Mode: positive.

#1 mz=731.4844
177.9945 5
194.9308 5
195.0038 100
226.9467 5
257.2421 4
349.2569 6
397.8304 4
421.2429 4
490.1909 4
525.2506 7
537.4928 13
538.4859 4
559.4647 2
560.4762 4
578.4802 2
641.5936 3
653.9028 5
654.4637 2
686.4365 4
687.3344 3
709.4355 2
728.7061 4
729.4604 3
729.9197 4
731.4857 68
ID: Ion C37H73NaO10P+, likely [M+Na]+ of C37H73O10P; structure open. Elutes at 593 s.
Peak assignments: 349.2569 C18H37O6+; 731.4857 precursor

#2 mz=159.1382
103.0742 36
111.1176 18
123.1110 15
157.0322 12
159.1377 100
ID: Ion C9H19O2+, likely [M+H]+ of C9H18O2; structure open. Elutes at 298 s.
Peak assignments: 103.0742 C5H11O2+ loss of C4H8; 111.1176 C8H15+ loss of CH4O2; 159.1377 precursor
Ranked candidates for C9H18O2 [M+H]+: Butyl isovalerate, CCCCOC(=O)CC(C)C: 35%; butyl (2R)-2-methylbutanoate, CCCCOC(=O)C(C)CC: 12%; Butyl valerate, CCCCOC(=O)CCCC: 10%; something else: 43%

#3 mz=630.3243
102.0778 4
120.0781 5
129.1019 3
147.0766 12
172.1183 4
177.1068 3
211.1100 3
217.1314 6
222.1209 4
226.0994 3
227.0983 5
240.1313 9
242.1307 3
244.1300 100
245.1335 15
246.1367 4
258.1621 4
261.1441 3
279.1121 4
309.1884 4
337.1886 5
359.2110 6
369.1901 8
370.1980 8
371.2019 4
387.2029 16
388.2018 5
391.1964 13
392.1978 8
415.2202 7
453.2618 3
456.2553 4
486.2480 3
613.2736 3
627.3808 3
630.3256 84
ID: Ion C30H44N7O8+, likely [M+H]+ of C30H43N7O8; structure open. Likely class: Polypeptides. Elutes at 141 s.
Peak assignments: 147.0766 C5H11N2O3+; 227.0983 C5H15N4O6+; 630.3256 precursor
Ranked candidates for C30H43N7O8 [M+H]+: NCCCCC(NC(=O)C1CCC(=O)N1)C(=O)NC(Cc1ccccc1)C(=O)N1CCCC1C(=O)NC(CCC(N)=O)C(=O)O (in silico): 23%; something else: 77%

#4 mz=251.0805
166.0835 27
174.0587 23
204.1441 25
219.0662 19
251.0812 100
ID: Ion C10H16N2NaO2S+, likely [M+Na]+ of C10H16N2O2S; structure open. Another ion of the same compound would help confirm this. Elutes at 124 s.
Peak assignments: 166.0835 C7H13NNaO2+ loss of C3H3NS; 174.0587 C7H12NO2S+ loss of C3H4NNa; 251.0812 precursor

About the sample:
Source: Staphylococcus aureus
MS platform: maXis
Study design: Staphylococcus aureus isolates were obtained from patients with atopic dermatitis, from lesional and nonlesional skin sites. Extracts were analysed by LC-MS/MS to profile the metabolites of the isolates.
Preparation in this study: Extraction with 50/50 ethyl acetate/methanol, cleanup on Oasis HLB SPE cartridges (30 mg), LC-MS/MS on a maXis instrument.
Material: bacterial isolate extract
Clinical group: atopic dermatitis
Extract: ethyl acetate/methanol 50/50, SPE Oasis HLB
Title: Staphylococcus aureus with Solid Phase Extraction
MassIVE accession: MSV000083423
